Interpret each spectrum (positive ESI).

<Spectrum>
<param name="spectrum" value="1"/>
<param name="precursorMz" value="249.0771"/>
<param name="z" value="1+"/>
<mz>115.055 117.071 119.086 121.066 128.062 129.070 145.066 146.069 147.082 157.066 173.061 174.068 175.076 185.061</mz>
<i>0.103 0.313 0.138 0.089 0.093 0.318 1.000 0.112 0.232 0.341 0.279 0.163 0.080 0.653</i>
<label>"C9H7+" "C9H9+" "C9H11+" "C8H9O+" "" "C10H9+" "C10H9O+" "" "C10H11O+" "C11H9O+ (C2H4O4 lost)" "C11H9O2+ (C2H4O3 lost)" "" "C11H11O2+ (C2H2O3 lost)" "C12H9O2+ (CH2O2 + H2O lost)"</label>
</Spectrum>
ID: Likely formula C13H12O5 ([M+H]+, ion C13H13O5+). (p = 0.97). Elutes at 2.8 min.

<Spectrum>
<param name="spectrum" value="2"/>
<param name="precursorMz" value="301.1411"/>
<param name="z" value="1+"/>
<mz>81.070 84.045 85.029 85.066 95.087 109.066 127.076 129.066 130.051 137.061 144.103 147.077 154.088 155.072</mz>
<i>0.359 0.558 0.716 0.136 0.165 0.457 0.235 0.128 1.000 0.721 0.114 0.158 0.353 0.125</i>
<label>"C6H9+" "C4H6NO+" "C4H5O2+" "C5H9O+" "C7H11+" "C7H9O+" "C7H11O2+" "C5H9N2O2+" "C5H8NO3+" "C8H9O2+" "C7H14NO2+" "C5H11N2O3+" "C8H12NO2+" "C8H11O3+"</label>
</Spectrum>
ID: Likely formula C13H20N2O6 ([M+H]+, ion C13H21N2O6+). (p = 0.92). Elutes at 1.1 min.

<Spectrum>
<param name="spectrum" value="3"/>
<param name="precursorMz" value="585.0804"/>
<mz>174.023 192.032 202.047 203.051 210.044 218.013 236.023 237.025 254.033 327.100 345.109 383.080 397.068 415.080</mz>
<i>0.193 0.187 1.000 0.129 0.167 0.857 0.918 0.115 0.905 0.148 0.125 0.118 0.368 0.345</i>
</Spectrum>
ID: Unknown. Elutes at 1.7 min.

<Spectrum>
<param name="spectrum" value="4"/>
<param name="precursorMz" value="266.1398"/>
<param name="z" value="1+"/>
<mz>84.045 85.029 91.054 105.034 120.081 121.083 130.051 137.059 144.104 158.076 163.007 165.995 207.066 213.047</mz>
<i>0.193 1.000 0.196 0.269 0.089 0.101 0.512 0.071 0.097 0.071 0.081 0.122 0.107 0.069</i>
<label>"C4H6NO+" "C4H5O2+" "C7H7+" "C7H5O+" "C8H10N+" "" "C5H8NO3+" "" "C7H14NO2+" "" "" "" "C11H11O4+ (C3H9N lost)" ""</label>
</Spectrum>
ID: Ion formula C14H20NO4+; adduct and structure open. (p = 1.00). Elutes at 2.4 min.

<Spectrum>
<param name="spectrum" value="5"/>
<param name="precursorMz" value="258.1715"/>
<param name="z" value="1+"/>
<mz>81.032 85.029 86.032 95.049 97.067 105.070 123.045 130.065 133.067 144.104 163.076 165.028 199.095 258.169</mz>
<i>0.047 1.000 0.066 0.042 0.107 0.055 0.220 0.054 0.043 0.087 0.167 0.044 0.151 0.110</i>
<label>"" "C4H5O2+" "" "C6H7O+" "" "C8H9+" "C7H7O2+" "C9H8N+" "C9H9O+" "C7H14NO2+" "C10H11O2+ (C3H13NO2 lost)" "" "" "C13H24NO4+ precursor"</label>
</Spectrum>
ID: Ion formula C13H24NO4+; adduct and structure open. Class: Fatty Acyls. (p = 1.00). Elutes at 2.5 min.

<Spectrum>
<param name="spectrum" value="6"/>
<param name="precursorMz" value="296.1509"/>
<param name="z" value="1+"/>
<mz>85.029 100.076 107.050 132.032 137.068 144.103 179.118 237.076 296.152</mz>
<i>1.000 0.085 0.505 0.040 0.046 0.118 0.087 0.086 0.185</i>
<label>"C4H5O2+" "C5H10NO+" "C7H7O+" "" "" "C7H14NO2+" "" "C12H13O5+ (C3H9N lost)" "C15H22NO5+ precursor"</label>
</Spectrum>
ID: Ion formula C15H22NO5+; adduct and structure open. Class: Fatty Acyls. (p = 1.00). Elutes at 1.1 min.
Chance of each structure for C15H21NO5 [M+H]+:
- 4-hydroxyphenylacetoylcarnitine, C[N+](C)(C)CC(CC(=O)[O-])OC(=O)Cc1ccc(O)cc1 0.28
- C[N+](C)(C)CC(CC(=O)[O-])OC(=O)Cc1cccc(O)c1 (in silico) 0.03
- something else 0.69

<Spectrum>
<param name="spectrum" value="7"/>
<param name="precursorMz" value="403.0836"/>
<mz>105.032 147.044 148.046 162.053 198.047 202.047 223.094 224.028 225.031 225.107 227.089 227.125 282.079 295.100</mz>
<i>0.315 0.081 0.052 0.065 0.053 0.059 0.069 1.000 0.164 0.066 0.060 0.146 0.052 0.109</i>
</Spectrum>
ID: No annotation. Elutes at 1.6 min.

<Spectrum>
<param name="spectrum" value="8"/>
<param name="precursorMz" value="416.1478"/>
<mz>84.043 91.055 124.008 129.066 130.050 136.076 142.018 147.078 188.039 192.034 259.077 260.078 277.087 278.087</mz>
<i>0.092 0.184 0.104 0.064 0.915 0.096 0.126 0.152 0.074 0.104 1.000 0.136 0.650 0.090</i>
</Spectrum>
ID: Not annotated. Elutes at 2.0 min.

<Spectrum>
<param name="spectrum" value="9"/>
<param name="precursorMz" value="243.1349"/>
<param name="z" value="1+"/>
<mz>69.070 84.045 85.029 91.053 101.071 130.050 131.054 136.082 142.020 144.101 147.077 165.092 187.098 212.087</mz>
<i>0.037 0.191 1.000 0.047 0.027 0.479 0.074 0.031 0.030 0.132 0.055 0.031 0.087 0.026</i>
<label>"" "C4H6NO+" "C4H5O2+" "C7H7+" "" "C5H8NO3+" "" "" "" "C7H14NO2+ (C4H5NO2 lost)" "C5H11N2O3+ (C6H8O lost)" "" "C9H15O4+ (C2H4N2 lost)" ""</label>
</Spectrum>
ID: Ion formula C11H19N2O4+; adduct and structure open. (p = 0.99). Elutes at 2.0 min.
Chance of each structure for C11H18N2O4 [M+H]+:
- 5-amino-2-(hex-2-enoylamino)-5-oxopentanoic acid, CCCC=CC(=O)NC(CCC(N)=O)C(=O)O (in silico) 0.11
- something else 0.89

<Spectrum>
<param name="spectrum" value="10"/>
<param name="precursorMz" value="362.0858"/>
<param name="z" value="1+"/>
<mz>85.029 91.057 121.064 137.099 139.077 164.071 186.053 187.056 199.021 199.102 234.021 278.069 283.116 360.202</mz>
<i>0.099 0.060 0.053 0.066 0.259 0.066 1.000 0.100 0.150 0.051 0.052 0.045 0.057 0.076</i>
<label>"C4H5O2+" "" "C6H10NaO+" "" "C8H11O2+" "" "C9H9NNaO2+" "" "C6H8NaO6+" "" "" "C13H12NO6+ (C2H5NaO2 lost)" "" ""</label>
</Spectrum>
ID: Likely formula C15H17NO8 ([M+Na]+, ion C15H17NNaO8+). This ion alone may not settle the call. (p = 0.92). Elutes at 2.8 min.

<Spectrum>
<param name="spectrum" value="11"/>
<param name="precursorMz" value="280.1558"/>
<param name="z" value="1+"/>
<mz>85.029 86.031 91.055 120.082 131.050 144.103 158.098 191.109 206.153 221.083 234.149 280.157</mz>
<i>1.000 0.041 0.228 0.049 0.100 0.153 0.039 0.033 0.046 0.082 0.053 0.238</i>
<label>"C4H5O2+" "" "C7H7+" "C8H10N+" "C9H7O+" "C7H14NO2+" "" "" "" "C12H13O4+ (C3H9N lost)" "C14H20NO2+ (CH2O2 lost)" "C15H22NO4+ precursor"</label>
</Spectrum>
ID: Ion formula C15H22NO4+; adduct and structure open. (p = 1.00). Elutes at 2.6 min.

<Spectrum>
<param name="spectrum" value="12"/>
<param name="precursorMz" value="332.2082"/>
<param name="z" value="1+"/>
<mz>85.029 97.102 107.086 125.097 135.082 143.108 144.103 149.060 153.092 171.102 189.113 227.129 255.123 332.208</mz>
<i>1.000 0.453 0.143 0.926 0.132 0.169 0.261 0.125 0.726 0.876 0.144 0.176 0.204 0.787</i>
<label>"C4H5O2+" "C7H13+" "C8H11+" "C8H13O+" "C9H11O+" "C8H15O2+" "C7H14NO2+" "C9H9O2+" "C9H13O2+" "C9H15O3+" "C9H17O4+" "C12H19O4+" "C13H19O5+ (C3H11NO lost)" "C16H30NO6+ precursor"</label>
</Spectrum>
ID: acylcarnitine; CAR 9:1;O2; C16H29NO6; [M+H]+. The places of the oxygens and of any double bond are not determined. Elutes at 3.0 min.

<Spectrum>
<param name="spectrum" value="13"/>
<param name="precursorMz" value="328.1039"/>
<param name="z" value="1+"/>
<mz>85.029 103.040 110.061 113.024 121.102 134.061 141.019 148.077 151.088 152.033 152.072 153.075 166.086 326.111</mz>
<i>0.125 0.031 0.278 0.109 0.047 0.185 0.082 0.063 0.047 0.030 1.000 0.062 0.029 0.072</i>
<label>"C4H5O2+" "C4H7O3+" "C6H8NO+" "C5H5O3+" "" "" "C6H5O4+" "" "" "" "C8H10NO2+" "" "" ""</label>
</Spectrum>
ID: Tentative: Acetaminophen glucuronide (C14H17NO8, [M+H]+), c1cc(NC(C)=O)ccc1OC1OC(C(=O)O)C(O)C(O)C1O, or a close isomer. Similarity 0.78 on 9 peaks. Elutes at 2.6 min.

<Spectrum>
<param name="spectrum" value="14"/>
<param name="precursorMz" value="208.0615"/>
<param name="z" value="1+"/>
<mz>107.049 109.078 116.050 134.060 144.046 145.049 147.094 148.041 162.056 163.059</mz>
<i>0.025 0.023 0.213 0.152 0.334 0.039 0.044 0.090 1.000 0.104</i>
<label>"C7H7O+" "" "" "C8H8NO+ (C2H2O3 lost)" "C9H6NO+ (CH2O2 + H2O lost)" "" "" "C8H6NO2+ (C2H4O2 lost)" "C9H8NO2+ (CH2O2 lost)" ""</label>
</Spectrum>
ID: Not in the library, but it fragments like 2-oxo-1,2,3,4-tetrahydroquinoline-4-carboxylic acid (O=C1CC(C(=O)O)c2ccccc2N1) offset by +15.9949 = +O. That gives C10H9NO4 ([M+H]+). Most simply an extra oxygen (hydroxylated or oxidized form), position undetermined. The formula is firmer than the structure. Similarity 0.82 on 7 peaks. Elutes at 1.8 min.

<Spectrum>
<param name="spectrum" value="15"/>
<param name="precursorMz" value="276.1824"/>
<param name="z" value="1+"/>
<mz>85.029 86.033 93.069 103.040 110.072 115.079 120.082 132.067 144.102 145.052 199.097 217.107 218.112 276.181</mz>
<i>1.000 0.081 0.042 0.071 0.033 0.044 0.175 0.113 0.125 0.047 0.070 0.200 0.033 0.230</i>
<label>"C4H5O2+" "" "C7H9+" "C4H7O3+" "" "" "C8H10N+" "C5H10NO3+" "C7H14NO2+" "C6H9O4+" "C10H15O4+ (C3H11NO lost)" "C10H17O5+ (C3H9N lost)" "" "C13H26NO5+ precursor"</label>
</Spectrum>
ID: Fragments are those of a acylcarnitine. Mass fits CAR 6:0;O, C13H25NO5, as [M+H]+. Elutes at 1.1 min.

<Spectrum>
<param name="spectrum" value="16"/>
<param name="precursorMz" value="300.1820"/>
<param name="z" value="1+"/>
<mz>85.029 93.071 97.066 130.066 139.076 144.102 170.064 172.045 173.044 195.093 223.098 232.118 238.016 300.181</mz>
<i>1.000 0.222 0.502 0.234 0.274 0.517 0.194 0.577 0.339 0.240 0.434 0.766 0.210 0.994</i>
<label>"C4H5O2+" "C7H9+" "C6H9O+" "C9H8N+" "C8H11O2+" "C7H14NO2+" "" "" "" "" "C12H15O4+ (C3H11NO lost)" "C10H18NO5+ (C5H8 lost)" "" "C15H26NO5+ precursor"</label>
</Spectrum>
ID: [M+H]+ of CAR 8:2;O, C15H25NO5 (rule-based lipid annotation). Elutes at 2.5 min.

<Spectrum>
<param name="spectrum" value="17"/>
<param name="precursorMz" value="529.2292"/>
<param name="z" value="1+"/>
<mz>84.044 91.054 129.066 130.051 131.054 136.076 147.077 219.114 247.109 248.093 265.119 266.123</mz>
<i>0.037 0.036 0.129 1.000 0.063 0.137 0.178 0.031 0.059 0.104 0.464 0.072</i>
<label>"" "" "C5H9N2O2+" "C5H8NO3+" "" "C8H10NO+" "C5H11N2O3+" "" "C13H15N2O3+" "C13H14NO4+" "C13H17N2O4+" ""</label>
</Spectrum>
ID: Ion formula C26H33N4O8+; adduct and structure open. (p = 1.00). Elutes at 1.9 min.
Chance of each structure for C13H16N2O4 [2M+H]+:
- Phenylacetylglutamine, NC(=O)CCC(NC(=O)Cc1ccccc1)C(=O)O 0.30
- something else 0.70

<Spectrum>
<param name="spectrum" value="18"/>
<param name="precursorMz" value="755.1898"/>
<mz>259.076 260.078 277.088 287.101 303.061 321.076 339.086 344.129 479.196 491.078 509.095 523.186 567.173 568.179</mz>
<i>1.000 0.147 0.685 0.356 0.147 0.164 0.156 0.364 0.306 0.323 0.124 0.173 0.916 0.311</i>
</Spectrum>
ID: Unknown. Elutes at 2.1 min.

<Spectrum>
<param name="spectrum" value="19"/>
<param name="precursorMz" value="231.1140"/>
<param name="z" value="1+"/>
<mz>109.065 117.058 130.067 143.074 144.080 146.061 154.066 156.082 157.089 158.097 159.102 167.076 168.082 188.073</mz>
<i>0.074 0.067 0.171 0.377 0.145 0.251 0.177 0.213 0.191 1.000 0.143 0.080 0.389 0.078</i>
<label>"" "" "C9H8N+ indolylmethyl (quinolinium)" "" "C10H10N+ (C3H5NO2 lost)" "C9H8NO+ (C4H7NO lost)" "C11H8N+ (C2H7NO2 lost)" "C11H10N+ (C2H5NO2 lost)" "" "C11H12N+ (C2H3NO2 lost)" "" "" "C12H10N+ (CH5NO2 lost)" "C11H10NO2+ (C2H5N lost)"</label>
</Spectrum>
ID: Putatively Tetrahydroharman-3-carboxylic acid (C13H14N2O2, [M+H]+): CC1NC(C(=O)O)Cc2c1[nH]c1ccccc21. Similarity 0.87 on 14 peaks. Elutes at 2.2 min.

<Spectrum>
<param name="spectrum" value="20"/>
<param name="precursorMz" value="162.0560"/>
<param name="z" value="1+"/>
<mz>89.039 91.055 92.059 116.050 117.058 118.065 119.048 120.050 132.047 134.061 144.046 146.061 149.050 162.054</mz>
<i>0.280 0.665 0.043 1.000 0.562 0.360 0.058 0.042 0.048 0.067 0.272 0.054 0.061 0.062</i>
<label>"C7H5+ (C2H3NO2 lost)" "C7H7+ (C2HNO2 lost)" "" "C8H6N+ (CH2O2 lost)" "" "C8H8N+ (CO2 lost)" "" "" "" "" "C9H6NO+ (H2O lost)" "" "" ""</label>
</Spectrum>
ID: Level 2: Indole-3-carboxylic acid | C9H7NO2 | [M+H]+ | O=C(O)c1c[nH]c2ccccc12. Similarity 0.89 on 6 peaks. Elutes at 2.7 min.

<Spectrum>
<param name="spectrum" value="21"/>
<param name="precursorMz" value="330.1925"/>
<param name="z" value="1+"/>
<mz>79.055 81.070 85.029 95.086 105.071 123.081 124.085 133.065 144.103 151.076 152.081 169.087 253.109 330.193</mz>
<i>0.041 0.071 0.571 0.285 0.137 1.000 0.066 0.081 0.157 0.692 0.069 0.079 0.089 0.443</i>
<label>"C6H7+" "C6H9+" "C4H5O2+" "C7H11+" "C8H9+" "C8H11O+" "" "C9H9O+" "C7H14NO2+" "C9H11O2+" "" "C9H13O3+" "C13H17O5+ (C3H11NO lost)" "C16H28NO6+ precursor"</label>
</Spectrum>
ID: acylcarnitine; CAR 9:2;O2; C16H27NO6; [M+H]+. Elutes at 2.7 min.

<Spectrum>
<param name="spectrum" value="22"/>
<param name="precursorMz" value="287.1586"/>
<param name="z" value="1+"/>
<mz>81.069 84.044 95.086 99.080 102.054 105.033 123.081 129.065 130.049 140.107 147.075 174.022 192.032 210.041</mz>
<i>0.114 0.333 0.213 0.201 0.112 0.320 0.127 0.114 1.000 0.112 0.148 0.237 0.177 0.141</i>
<label>"" "C4H6NO+" "C7H11+" "C6H11O+" "" "C7H5O+" "C8H11O+" "C5H9N2O2+" "C5H8NO3+" "C8H14NO+" "" "" "" ""</label>
</Spectrum>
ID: Likely formula C13H22N2O5 ([M+H]+, ion C13H23N2O5+). (p = 0.90). Elutes at 1.7 min.

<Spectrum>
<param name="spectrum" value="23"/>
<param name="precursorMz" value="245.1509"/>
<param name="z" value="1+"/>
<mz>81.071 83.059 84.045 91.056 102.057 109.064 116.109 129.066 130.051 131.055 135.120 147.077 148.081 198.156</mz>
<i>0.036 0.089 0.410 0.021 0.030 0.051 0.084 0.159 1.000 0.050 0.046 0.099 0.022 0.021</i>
<label>"" "" "C4H6NO+" "" "C4H8NO2+" "" "C6H14NO+" "C5H9N2O2+" "C5H8NO3+" "" "" "C5H11N2O3+ (C6H10O lost)" "" ""</label>
</Spectrum>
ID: [M+H]+ of C11H20N2O4; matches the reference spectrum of O=C(O)C(CCC(N)=O)NC(=O)CCCCC. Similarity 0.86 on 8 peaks. Elutes at 2.7 min.

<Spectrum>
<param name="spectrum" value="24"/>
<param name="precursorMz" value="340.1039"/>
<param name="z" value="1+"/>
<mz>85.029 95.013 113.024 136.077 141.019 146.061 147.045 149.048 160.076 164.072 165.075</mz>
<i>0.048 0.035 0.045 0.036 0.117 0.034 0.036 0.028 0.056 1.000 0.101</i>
<label>"C4H5O2+" "" "C5H5O3+" "" "C6H5O4+" "" "" "" "C10H10NO+" "C9H10NO2+" ""</label>
</Spectrum>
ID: Likely formula C15H17NO8 ([M+H]+, ion C15H18NO8+). (p = 0.99). Elutes at 2.8 min.

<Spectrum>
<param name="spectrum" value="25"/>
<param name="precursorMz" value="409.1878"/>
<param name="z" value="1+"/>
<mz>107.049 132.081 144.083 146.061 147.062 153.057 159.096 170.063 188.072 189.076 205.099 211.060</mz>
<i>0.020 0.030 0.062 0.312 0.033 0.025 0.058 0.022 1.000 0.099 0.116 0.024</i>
<label>"" "" "" "C9H8NO+" "" "" "" "" "C11H10NO2+" "" "C11H13N2O2+" ""</label>
</Spectrum>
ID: Ion formula C22H25N4O4+; adduct and structure open. (p = 0.99). Elutes at 1.2 min.
Chance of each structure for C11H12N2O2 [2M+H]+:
- Tryptophan, NC(Cc1c[nH]c2ccccc12)C(=O)O 0.30
- something else 0.70

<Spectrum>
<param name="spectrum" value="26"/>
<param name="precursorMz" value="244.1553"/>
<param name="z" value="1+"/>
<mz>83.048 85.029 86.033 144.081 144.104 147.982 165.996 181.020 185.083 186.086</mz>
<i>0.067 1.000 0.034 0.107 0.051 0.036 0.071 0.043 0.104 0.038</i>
<label>"C5H7O+" "C4H5O2+" "" "C10H10N+" "C7H14NO2+" "" "" "" "C9H13O4+ (C3H9N lost)" ""</label>
</Spectrum>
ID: CAR 5:1, C12H21NO4, [M+H]+; acylcarnitine by its class-specific fragments. Elutes at 1.8 min.

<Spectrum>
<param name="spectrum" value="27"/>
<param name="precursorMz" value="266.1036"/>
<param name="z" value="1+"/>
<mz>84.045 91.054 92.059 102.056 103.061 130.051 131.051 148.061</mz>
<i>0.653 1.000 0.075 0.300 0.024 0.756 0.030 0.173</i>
<label>"C4H6NO+" "C7H7+ benzyl/tropylium" "" "C4H8NO2+" "" "C5H8NO3+" "" "C5H10NO4+"</label>
</Spectrum>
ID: N-Phenylacetylglutamic acid, C13H15NO5, [M+H]+, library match (level 2). SMILES O=C(O)CCC(NC(=O)Cc1ccccc1)C(=O)O. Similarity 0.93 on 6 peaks. Elutes at 2.8 min.

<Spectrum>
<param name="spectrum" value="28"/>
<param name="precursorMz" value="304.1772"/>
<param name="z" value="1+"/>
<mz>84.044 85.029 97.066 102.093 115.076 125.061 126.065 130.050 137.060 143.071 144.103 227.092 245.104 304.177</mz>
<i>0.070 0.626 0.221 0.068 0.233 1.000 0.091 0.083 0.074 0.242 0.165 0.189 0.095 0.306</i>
<label>"C4H6NO+" "C4H5O2+" "C6H9O+" "C5H12NO+" "C6H11O2+" "C7H9O2+" "" "C5H8NO3+" "C8H9O2+" "C7H11O3+" "C7H14NO2+" "C11H15O5+ (C3H11NO lost)" "C11H17O6+ (C3H9N lost)" "C14H26NO6+ precursor"</label>
</Spectrum>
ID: Lipid: CAR 7:1;O2 (C14H25NO6, [M+H]+). Elutes at 1.2 min.

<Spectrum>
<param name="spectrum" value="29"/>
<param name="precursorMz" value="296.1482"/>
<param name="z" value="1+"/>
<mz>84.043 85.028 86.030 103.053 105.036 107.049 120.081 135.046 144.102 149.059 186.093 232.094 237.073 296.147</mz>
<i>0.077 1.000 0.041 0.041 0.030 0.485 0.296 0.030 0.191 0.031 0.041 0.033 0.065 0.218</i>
<label>"" "C4H5O2+" "" "" "" "C7H7O+" "C8H10N+" "" "C7H14NO2+" "" "C12H12NO+" "" "" ""</label>
</Spectrum>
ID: Ion formula C15H22NO5+; adduct and structure open. (p = 1.00). Elutes at 1.7 min.
Chance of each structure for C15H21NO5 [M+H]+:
- 4-hydroxyphenylacetoylcarnitine, C[N+](C)(C)CC(CC(=O)[O-])OC(=O)Cc1ccc(O)cc1 0.27
- C[N+](C)(C)CC(CC(=O)[O-])OC(=O)Cc1cccc(O)c1 (in silico) 0.03
- something else 0.70

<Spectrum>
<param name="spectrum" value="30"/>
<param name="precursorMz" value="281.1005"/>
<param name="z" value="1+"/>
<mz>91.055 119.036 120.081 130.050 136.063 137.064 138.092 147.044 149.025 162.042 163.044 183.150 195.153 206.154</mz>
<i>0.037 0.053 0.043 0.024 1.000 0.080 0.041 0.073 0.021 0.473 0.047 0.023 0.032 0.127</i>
<label>"" "" "" "" "C5H6N5+" "" "" "" "" "C6H4N5O+" "" "" "" ""</label>
</Spectrum>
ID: Likely formula C10H12N6O4 ([M+H]+, ion C10H13N6O4+). (p = 0.93). Elutes at 2.4 min.

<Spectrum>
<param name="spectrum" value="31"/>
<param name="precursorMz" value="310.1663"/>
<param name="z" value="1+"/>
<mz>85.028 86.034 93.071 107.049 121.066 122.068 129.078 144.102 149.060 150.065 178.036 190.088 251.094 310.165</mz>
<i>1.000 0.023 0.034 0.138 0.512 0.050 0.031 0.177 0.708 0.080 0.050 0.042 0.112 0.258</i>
<label>"C4H5O2+" "" "" "C7H7O+" "C8H9O+" "" "" "C7H14NO2+" "C9H9O2+" "" "" "C11H12NO2+" "C13H15O5+ (C3H9N lost)" "C16H24NO5+ precursor"</label>
</Spectrum>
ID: Ion formula C16H24NO5+; adduct and structure open. (p = 0.94). Elutes at 2.5 min.

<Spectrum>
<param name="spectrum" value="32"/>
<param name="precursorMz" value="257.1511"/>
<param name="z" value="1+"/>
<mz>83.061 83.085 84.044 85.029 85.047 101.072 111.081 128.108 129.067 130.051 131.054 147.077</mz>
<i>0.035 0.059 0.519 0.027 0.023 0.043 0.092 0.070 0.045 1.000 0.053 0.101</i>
<label>"" "C6H11+" "C4H6NO+" "" "" "C4H9N2O+" "C7H11O+" "C7H14NO+" "C5H9N2O2+" "C5H8NO3+" "" "C5H11N2O3+"</label>
</Spectrum>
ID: Likely formula C12H20N2O4 ([M+H]+, ion C12H21N2O4+). Class: Carboxylic acids and derivatives. (p = 0.72). Elutes at 3.0 min.
Chance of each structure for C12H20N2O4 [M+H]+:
- N(2)-[(2E)-3-methylhex-2-enoyl]-glutamine, CCCC(C)=CC(=O)NC(CCC(N)=O)C(=O)O 0.17
- 5-amino-2-(hept-2-enoylamino)-5-oxopentanoic acid, CCCCC=CC(=O)NC(CCC(N)=O)C(=O)O (in silico) 0.06
- something else 0.77

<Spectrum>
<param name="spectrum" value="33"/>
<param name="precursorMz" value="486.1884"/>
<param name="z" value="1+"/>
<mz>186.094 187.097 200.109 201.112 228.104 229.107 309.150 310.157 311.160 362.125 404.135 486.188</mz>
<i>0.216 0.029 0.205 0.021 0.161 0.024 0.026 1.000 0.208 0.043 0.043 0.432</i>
<label>"C12H12NO+" "" "C13H14NO+" "" "C14H14NO2+" "" "" "C18H20N3O2+" "" "C18H20NO7+" "C20H22NO8+ (C4H6N2 lost)" "C24H28N3O8+ precursor"</label>
</Spectrum>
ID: Likely formula C24H27N3O8 ([M+H]+, ion C24H28N3O8+). Class: Indoles and derivatives. (p = 0.91). Elutes at 2.4 min.
Chance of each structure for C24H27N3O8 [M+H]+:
- Cc1nccn1CC1CCc2c(c3cccc(OC4OC(C(=O)O)C(O)C(O)C4O)c3n2C)C1=O 0.57
- something else 0.43

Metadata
Species: Homo sapiens
MS platform: maXis
Preparation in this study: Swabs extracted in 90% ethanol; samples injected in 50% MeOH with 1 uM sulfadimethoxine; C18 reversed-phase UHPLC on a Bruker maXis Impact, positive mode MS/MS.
Sample metadata: method: C18 RP-UHPLC, positive, Bruker maXis Impact; treatment: before probiotic supplement; clinical group: pregnant; material: urine
Data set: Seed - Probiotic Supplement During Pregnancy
